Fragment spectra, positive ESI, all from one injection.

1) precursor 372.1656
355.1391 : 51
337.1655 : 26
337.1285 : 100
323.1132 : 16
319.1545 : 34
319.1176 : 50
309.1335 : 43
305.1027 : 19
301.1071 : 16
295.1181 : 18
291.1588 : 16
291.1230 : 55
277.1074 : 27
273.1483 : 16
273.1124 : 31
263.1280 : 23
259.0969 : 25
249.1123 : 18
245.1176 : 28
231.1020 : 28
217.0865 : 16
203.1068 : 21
Likely formula C17H22O8 ([M+NH4]+, ion C17H26NO8+). (p = 0.98). Retention 4.5 min.
Peak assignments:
- m/z 203.1068 C13H15O2+
- m/z 231.1020 C14H15O3+
- m/z 245.1176 C15H17O3+
- m/z 249.1123 C14H17O4+
- m/z 259.0969 C15H15O4+
- m/z 263.1280 C15H19O4+
- m/z 273.1124 C16H17O4+
- m/z 277.1074 C15H17O5+
- m/z 291.1230 C16H19O5+
- m/z 295.1181 C15H19O6+
- m/z 301.1071 C17H17O5+
- m/z 305.1027 C16H17O6+
- m/z 309.1335 C16H21O6+
- m/z 319.1176 C17H19O6+
- m/z 323.1132 C16H19O7+
- m/z 337.1285 C17H21O7+
- m/z 355.1391 C17H23O8+

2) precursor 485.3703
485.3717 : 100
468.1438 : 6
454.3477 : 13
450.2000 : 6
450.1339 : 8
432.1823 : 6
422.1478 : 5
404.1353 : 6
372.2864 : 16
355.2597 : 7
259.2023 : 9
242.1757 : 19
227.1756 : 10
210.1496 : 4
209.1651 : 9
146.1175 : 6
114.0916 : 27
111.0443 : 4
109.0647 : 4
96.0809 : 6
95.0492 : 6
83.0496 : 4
Likely formula C25H48N4O5 ([M+H]+, ion C25H49N4O5+). (p = 0.92). Retention 4.5 min.
Peak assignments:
- m/z 83.0496 C5H7O+
- m/z 95.0492 C6H7O+
- m/z 96.0809 C6H10N+
- m/z 109.0647 C7H9O+
- m/z 111.0443 C6H7O2+
- m/z 114.0916 C6H12NO+
- m/z 146.1175 C7H16NO2+
- m/z 209.1651 C12H21N2O+
- m/z 210.1496 C12H20NO2+
- m/z 227.1756 C12H23N2O2+
- m/z 242.1757 C13H24NO3+
- m/z 259.2023 C13H27N2O3+
- m/z 355.2597 C19H35N2O4+
- m/z 372.2864 C19H38N3O4+
- m/z 485.3717 precursor

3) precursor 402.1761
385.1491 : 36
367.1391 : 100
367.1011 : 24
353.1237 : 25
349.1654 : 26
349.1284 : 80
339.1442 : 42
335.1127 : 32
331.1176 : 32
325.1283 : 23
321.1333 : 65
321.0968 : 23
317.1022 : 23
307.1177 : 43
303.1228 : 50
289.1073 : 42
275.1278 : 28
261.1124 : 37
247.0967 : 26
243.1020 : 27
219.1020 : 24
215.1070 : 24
Likely formula C18H24O9 ([M+NH4]+, ion C18H28NO9+). (p = 0.97). Retention 4.5 min.
Peak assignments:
- m/z 215.1070 C14H15O2+
- m/z 219.1020 C13H15O3+
- m/z 243.1020 C15H15O3+
- m/z 261.1124 C15H17O4+
- m/z 275.1278 C16H19O4+
- m/z 289.1073 C16H17O5+
- m/z 303.1228 C17H19O5+
- m/z 307.1177 C16H19O6+
- m/z 317.1022 C17H17O6+
- m/z 321.0968 C16H17O7+
- m/z 321.1333 C17H21O6+
- m/z 325.1283 C16H21O7+
- m/z 331.1176 C18H19O6+
- m/z 335.1127 C17H19O7+
- m/z 339.1442 C17H23O7+
- m/z 349.1284 C18H21O7+
- m/z 353.1237 C17H21O8+
- m/z 367.1391 C18H23O8+
- m/z 385.1491 C18H25O9+

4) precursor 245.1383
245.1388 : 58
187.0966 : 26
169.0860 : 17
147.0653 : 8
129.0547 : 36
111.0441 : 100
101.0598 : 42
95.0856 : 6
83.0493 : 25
Ion formula C12H21O5+; adduct and structure open. (p = 0.99). Retention 4.5 min.
Peak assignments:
- m/z 83.0493 C5H7O+
- m/z 95.0856 C7H11+
- m/z 101.0598 C5H9O2+
- m/z 111.0441 C6H7O2+
- m/z 129.0547 C6H9O3+
- m/z 147.0653 C6H11O4+
- m/z 169.0860 C9H13O3+
- m/z 187.0966 C9H15O4+
- m/z 245.1388 precursor

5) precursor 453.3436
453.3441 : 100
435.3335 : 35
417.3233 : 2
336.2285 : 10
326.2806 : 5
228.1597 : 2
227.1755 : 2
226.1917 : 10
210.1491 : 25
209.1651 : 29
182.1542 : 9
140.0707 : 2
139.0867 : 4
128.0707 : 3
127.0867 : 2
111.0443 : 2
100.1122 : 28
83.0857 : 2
Ion formula C24H45N4O4+; adduct and structure open. Likely class: Lactams. (p = 1.00). Retention 4.5 min.
Peak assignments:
- m/z 83.0857 C6H11+
- m/z 100.1122 C6H14N+
- m/z 111.0443 C6H7O2+
- m/z 127.0867 C6H11N2O+
- m/z 128.0707 C6H10NO2+
- m/z 139.0867 C7H11N2O+
- m/z 140.0707 C7H10NO2+
- m/z 182.1542 C11H20NO+
- m/z 209.1651 C12H21N2O+
- m/z 210.1491 C12H20NO2+
- m/z 226.1917 C12H24N3O+
- m/z 227.1755 C12H23N2O2+
- m/z 228.1597 C12H22NO3+
- m/z 326.2806 C18H36N3O2+
- m/z 336.2285 C18H30N3O3+
- m/z 417.3233 C24H41N4O2+
- m/z 435.3335 C24H43N4O3+
- m/z 453.3441 precursor

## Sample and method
Source given for the study: Ocean Environmental Samples
Instrument: Q Exactive
Study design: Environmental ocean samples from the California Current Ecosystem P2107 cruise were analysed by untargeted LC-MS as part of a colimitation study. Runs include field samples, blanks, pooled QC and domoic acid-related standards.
Method: Q Exactive
Dataset: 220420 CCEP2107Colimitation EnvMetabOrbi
